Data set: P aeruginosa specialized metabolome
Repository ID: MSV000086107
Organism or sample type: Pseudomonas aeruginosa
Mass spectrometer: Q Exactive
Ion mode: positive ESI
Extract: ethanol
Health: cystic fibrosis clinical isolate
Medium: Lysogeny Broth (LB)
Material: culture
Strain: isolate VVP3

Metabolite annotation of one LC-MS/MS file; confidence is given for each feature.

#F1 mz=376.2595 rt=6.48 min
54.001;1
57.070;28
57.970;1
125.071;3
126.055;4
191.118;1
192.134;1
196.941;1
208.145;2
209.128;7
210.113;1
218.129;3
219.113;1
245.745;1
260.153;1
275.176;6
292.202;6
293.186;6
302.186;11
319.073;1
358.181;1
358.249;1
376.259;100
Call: Composition C21H34N3O3+; not identified further. Class: Benzene and substituted derivatives.
Peak formulas, by exact mass: 57.070: C4H9+; 125.071: C6H9N2O+; 126.055: C6H8NO2+; 208.145: C11H18N3O+; 209.128: C11H17N2O2+; 218.129: C12H16N3O+; 275.176: C16H23N2O2+; 292.202: C16H26N3O2+ (loss of C5H8O); 293.186: C16H25N2O3+ (loss of C5H9N); 302.186: C17H24N3O2+ (loss of C4H10O); 358.249: C21H32N3O2+ (loss of H2O); 376.259: C21H34N3O3+ (precursor)

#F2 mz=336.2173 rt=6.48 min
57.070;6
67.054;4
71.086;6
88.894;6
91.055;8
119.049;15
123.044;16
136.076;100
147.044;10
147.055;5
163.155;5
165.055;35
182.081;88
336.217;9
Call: [M+H]+, C19H29NO4, CCCCCCCCCC(=O)NC(Cc1ccc(O)cc1)C(=O)O, C10:0 N-Acyl Tyrosine [level 2]. Compound class: Carboxylic acids and derivatives.
Peak formulas, by exact mass: 57.070: C4H9+; 67.054: C5H7+; 71.086: C5H11+; 91.055: C7H7+ benzyl/tropylium; 119.049: C8H7O+; 123.044: C7H7O2+; 136.076: C8H10NO+ tyrosine immonium; 147.044: C9H7O2+; 165.055: C9H9O3+; 182.081: C9H12NO3+; 336.217: C19H30NO4+ (precursor)

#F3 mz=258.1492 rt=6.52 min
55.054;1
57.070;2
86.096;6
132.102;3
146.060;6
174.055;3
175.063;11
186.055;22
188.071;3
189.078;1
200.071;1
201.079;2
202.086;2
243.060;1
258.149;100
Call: C16H20NO2+; most likely C16H19NO2 as [M+H]+. No structure assigned. Class: Quinolines and derivatives.
Peak formulas, by exact mass: 57.070: C4H9+; 86.096: C5H12N+; 132.102: C6H14NO2+; 146.060: C9H8NO+; 174.055: C10H8NO2+ (loss of C6H12); 175.063: C10H9NO2+•; 186.055: C11H8NO2+ (loss of C5H12); 188.071: C11H10NO2+ (loss of C5H10); 202.086: C12H12NO2+ (loss of C4H8); 258.149: C16H20NO2+ (precursor)

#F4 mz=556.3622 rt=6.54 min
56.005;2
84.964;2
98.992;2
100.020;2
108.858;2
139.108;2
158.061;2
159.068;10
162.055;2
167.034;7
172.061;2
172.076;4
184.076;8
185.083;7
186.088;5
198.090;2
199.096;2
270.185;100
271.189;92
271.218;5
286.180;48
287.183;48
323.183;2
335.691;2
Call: Unknown.

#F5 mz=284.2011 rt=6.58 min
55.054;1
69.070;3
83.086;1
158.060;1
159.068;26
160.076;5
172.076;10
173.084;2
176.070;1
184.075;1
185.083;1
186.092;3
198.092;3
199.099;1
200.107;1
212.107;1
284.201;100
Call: Composition C19H26NO+; not identified further.
Peak formulas, by exact mass: 55.054: C4H7+; 69.070: C5H9+; 83.086: C6H11+; 158.060: C10H8NO+; 159.068: C10H9NO+•; 160.076: C10H10NO+; 172.076: C11H10NO+; 184.075: C12H10NO+; 186.092: C12H12NO+ (loss of C7H14); 198.092: C13H12NO+ (loss of C6H14); 200.107: C13H14NO+ (loss of C6H12); 212.107: C14H14NO+ (loss of C5H12); 284.201: C19H26NO+ (precursor)

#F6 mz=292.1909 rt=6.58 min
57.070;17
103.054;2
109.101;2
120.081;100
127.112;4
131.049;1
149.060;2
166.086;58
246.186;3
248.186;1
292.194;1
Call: Putatively Phe-C8:0 (C17H25NO3, [M+H]+): CCCCCCCC(=O)NC(Cc1ccccc1)C(=O)O.
Peak formulas, by exact mass: 57.070: C4H9+; 103.054: C8H7+; 109.101: C8H13+; 120.081: C8H10N+ phenylalanine immonium; 127.112: C8H15O+; 131.049: C9H7O+; 149.060: C9H9O2+; 166.086: C9H12NO2+; 246.186: C16H24NO+ (loss of CH2O2); 292.194: C17H26NO3+ (precursor)

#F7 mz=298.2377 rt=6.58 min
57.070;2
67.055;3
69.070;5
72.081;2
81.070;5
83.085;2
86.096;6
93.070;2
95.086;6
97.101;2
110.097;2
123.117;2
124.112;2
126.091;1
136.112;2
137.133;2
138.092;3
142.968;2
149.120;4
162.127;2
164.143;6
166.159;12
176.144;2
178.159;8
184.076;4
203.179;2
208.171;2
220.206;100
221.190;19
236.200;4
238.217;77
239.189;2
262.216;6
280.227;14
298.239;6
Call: Composition C17H32NO3+; not identified further.
Peak formulas, by exact mass: 69.070: C5H9+; 81.070: C6H9+; 86.096: C5H12N+; 95.086: C7H11+; 164.143: C11H18N+; 166.159: C11H20N+; 178.159: C12H20N+; 220.206: C15H26N+ (loss of C2H6O3); 221.190: C15H25O+ (loss of C2H7NO2); 238.217: C15H28NO+ (loss of C2H4O2); 262.216: C17H28NO+ (loss of 2 H2O); 280.227: C17H30NO2+ (loss of H2O); 298.239: C17H32NO3+ (precursor)

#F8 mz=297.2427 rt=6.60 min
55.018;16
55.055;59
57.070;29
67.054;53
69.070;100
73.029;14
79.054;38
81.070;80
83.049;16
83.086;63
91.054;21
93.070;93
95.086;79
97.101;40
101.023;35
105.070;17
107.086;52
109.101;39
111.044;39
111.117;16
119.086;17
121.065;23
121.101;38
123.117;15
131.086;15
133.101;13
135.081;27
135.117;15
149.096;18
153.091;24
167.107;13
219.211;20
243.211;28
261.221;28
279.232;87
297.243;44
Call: Composition C18H33O3+; not identified further.
Peak formulas, by exact mass: 55.018: C3H3O+; 55.055: C4H7+; 57.070: C4H9+; 67.054: C5H7+; 69.070: C5H9+; 73.029: C3H5O2+; 79.054: C6H7+; 81.070: C6H9+; 83.049: C5H7O+; 83.086: C6H11+; 91.054: C7H7+; 93.070: C7H9+; 95.086: C7H11+; 97.101: C7H13+; 101.023: C4H5O3+; 105.070: C8H9+; 107.086: C8H11+; 109.101: C8H13+; 111.044: C6H7O2+; 111.117: C8H15+; 119.086: C9H11+; 121.065: C8H9O+; 121.101: C9H13+; 123.117: C9H15+; 131.086: C10H11+; 133.101: C10H13+; 135.081: C9H11O+; 135.117: C10H15+; 149.096: C10H13O+; 153.091: C9H13O2+; 167.107: C10H15O2+; 219.211: C16H27+ (loss of C2H6O3); 243.211: C18H27+ (loss of 3 H2O); 261.221: C18H29O+ (loss of 2 H2O); 279.232: C18H31O2+ (loss of H2O); 297.243: C18H33O3+ (precursor)

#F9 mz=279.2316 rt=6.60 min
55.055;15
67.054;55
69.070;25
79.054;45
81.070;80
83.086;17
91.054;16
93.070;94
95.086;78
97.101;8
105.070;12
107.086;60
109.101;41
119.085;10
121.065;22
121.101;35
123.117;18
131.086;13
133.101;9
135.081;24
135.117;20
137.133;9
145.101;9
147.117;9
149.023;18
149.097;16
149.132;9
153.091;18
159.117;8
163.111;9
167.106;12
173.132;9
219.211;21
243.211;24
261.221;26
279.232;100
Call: Composition C18H31O2+; not identified further. Class: Fatty Acyls.
Peak formulas, by exact mass: 55.055: C4H7+; 67.054: C5H7+; 69.070: C5H9+; 79.054: C6H7+; 81.070: C6H9+; 83.086: C6H11+; 91.054: C7H7+; 93.070: C7H9+; 95.086: C7H11+; 97.101: C7H13+; 105.070: C8H9+; 107.086: C8H11+; 109.101: C8H13+; 119.085: C9H11+; 121.065: C8H9O+; 121.101: C9H13+; 123.117: C9H15+; 131.086: C10H11+; 133.101: C10H13+; 135.081: C9H11O+; 135.117: C10H15+; 137.133: C10H17+; 145.101: C11H13+; 147.117: C11H15+; 149.097: C10H13O+; 149.132: C11H17+; 153.091: C9H13O2+; 163.111: C11H15O+; 167.106: C10H15O2+; 219.211: C16H27+ (loss of C2H4O2); 243.211: C18H27+ (loss of 2 H2O); 261.221: C18H29O+ (loss of H2O); 279.232: C18H31O2+ (precursor)

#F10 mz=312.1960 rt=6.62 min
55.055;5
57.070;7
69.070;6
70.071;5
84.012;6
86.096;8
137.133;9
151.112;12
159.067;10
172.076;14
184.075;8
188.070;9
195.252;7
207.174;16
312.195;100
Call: Formula C20H25NO2 ([M+H]+), rings plus double bonds: 9. No structure assigned.
Peak formulas, by exact mass: 55.055: C4H7+; 57.070: C4H9+; 69.070: C5H9+; 86.096: C5H12N+; 137.133: C10H17+; 151.112: C10H15O+; 159.067: C10H9NO+•; 172.076: C11H10NO+; 184.075: C12H10NO+; 188.070: C11H10NO2+; 207.174: C14H23O+; 312.195: C20H26NO2+ (precursor)

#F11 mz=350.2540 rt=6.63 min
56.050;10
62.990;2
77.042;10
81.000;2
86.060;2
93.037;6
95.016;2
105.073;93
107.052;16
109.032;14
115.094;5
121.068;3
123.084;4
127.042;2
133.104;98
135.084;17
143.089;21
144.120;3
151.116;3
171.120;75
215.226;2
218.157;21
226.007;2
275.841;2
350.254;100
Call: No annotation.

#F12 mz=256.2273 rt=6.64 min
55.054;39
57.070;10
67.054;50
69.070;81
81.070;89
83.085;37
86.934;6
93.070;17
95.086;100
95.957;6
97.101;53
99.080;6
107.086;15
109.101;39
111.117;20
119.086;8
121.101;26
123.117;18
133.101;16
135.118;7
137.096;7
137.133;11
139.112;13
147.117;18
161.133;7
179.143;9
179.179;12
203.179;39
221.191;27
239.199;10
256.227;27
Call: Composition C15H30NO2+; not identified further.
Peak formulas, by exact mass: 55.054: C4H7+; 57.070: C4H9+; 67.054: C5H7+; 69.070: C5H9+; 81.070: C6H9+; 83.085: C6H11+; 93.070: C7H9+; 95.086: C7H11+; 97.101: C7H13+; 99.080: C6H11O+; 107.086: C8H11+; 109.101: C8H13+; 111.117: C8H15+; 119.086: C9H11+; 121.101: C9H13+; 123.117: C9H15+; 133.101: C10H13+; 135.118: C10H15+; 137.096: C9H13O+; 137.133: C10H17+; 139.112: C9H15O+; 161.133: C12H17+ (loss of C3H13NO2); 179.143: C12H19O+ (loss of C3H11NO); 179.179: C13H23+ (loss of C2H7NO2); 203.179: C15H23+ (loss of 2 H2O + NH3); 221.191: C15H25O+ (loss of H2O + NH3); 256.227: C15H30NO2+ (precursor)

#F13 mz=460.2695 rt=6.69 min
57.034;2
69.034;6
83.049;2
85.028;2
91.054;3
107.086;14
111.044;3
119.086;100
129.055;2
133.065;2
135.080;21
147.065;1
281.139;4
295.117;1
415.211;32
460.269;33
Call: Level 4: C26H38NO6+.
Peak formulas, by exact mass: 69.034: C4H5O+; 107.086: C8H11+; 119.086: C9H11+; 135.080: C9H11O+; 415.211: C24H31O6+ (loss of C2H7N); 460.269: C26H38NO6+ (precursor)

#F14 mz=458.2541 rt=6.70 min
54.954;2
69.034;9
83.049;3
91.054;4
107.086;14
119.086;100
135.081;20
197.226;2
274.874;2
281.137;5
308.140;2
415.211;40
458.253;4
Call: Level 4: C26H36NO6+.
Peak formulas, by exact mass: 69.034: C4H5O+; 91.054: C7H7+; 107.086: C8H11+; 119.086: C9H11+; 135.081: C9H11O+; 415.211: C24H31O6+ (loss of C2H5N); 458.253: C26H36NO6+ (precursor)

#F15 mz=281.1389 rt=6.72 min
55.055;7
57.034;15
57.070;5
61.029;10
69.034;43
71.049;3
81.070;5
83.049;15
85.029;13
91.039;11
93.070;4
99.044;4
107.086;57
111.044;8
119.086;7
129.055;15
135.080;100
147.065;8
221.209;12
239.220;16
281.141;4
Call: Composition C15H21O5+; not identified further.
Candidates for C15H22O6 [M+H-H2O]+, with the chance of each: Cc1ccc(C2OC(CO)C(O)C(C(O)CO)O2)cc1C, p=27%; Cc1ccc(C2OCC(O)C(C(O)C(O)CO)O2)cc1C, p=9%; Cc1ccc(C2OCC(O)C(C(O)C(O)CO)O2)c(C)c1, p=7%; none of these, p=57%
Peak formulas, by exact mass: 55.055: C4H7+; 57.034: C3H5O+; 57.070: C4H9+; 61.029: C2H5O2+; 69.034: C4H5O+; 81.070: C6H9+; 83.049: C5H7O+; 85.029: C4H5O2+; 91.039: C3H7O3+; 107.086: C8H11+; 111.044: C6H7O2+; 119.086: C9H11+; 129.055: C6H9O3+; 135.080: C9H11O+; 147.065: C6H11O4+; 281.141: C15H21O5+ (precursor)

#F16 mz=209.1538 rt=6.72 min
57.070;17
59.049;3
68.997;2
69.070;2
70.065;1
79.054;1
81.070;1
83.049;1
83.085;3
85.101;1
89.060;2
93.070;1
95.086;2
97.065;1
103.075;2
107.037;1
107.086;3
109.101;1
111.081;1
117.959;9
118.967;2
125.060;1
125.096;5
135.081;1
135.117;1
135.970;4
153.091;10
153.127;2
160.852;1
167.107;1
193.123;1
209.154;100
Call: Composition C13H21O2+; not identified further.
Peak formulas, by exact mass: 57.070: C4H9+; 59.049: C3H7O+; 68.997: C3HO2+; 69.070: C5H9+; 79.054: C6H7+; 81.070: C6H9+; 83.049: C5H7O+; 83.085: C6H11+; 85.101: C6H13+; 93.070: C7H9+; 95.086: C7H11+; 97.065: C6H9O+; 103.075: C5H11O2+; 107.086: C8H11+; 109.101: C8H13+; 111.081: C7H11O+ (loss of C6H10O); 125.060: C7H9O2+ (loss of C6H12); 125.096: C8H13O+ (loss of C5H8O); 135.081: C9H11O+ (loss of C4H10O); 135.117: C10H15+ (loss of C3H6O2); 153.091: C9H13O2+ (loss of C4H8); 153.127: C10H17O+ (loss of C3H4O); 167.107: C10H15O2+ (loss of C3H6); 193.123: C12H17O2+ (loss of CH4); 209.154: C13H21O2+ (precursor)

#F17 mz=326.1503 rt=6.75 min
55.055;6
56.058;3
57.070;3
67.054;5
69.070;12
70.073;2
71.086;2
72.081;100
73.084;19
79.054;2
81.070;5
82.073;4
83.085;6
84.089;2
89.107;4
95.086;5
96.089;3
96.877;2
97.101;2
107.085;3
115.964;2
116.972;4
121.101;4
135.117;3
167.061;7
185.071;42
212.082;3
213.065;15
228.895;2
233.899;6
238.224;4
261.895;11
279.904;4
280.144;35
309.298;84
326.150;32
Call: C18H20N3O3+; most likely C18H19N3O3 as [M+H]+. No structure assigned.
Candidates for C18H19N3O3 [M+H]+, with the chance of each: CCC(C)C(NC(=O)c1cc2c(cn1)[nH]c1ccccc12)C(=O)O, p=28%; CC(C)CC(NC(=O)c1cc2c(cn1)[nH]c1ccccc12)C(=O)O, p=4%; CCC(C)C(NC(=O)c1nccc2c1[nH]c1ccccc12)C(=O)O (in silico), p=3%; none of these, p=65%
Peak formulas, by exact mass: 55.055: C4H7+; 67.054: C5H7+; 69.070: C5H9+; 72.081: C4H10N+; 81.070: C6H9+; 83.085: C6H11+; 89.107: C4H13N2+; 95.086: C7H11+; 167.061: C11H7N2+; 185.071: C11H9N2O+; 213.065: C12H9N2O2+; 280.144: C17H18N3O+ (loss of CH2O2); 326.150: C18H20N3O3+ (precursor)

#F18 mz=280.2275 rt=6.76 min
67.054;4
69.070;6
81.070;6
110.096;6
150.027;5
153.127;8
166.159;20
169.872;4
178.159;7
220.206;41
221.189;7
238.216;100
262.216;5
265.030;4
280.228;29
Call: Composition C17H30NO2+; not identified further.
Peak formulas, by exact mass: 67.054: C5H7+; 69.070: C5H9+; 81.070: C6H9+; 110.096: C7H12N+; 153.127: C10H17O+; 166.159: C11H20N+; 178.159: C12H20N+; 220.206: C15H26N+ (loss of C2H4O2); 221.189: C15H25O+ (loss of C2H5NO); 238.216: C15H28NO+ (loss of C2H2O); 262.216: C17H28NO+ (loss of H2O); 280.228: C17H30NO2+ (precursor)
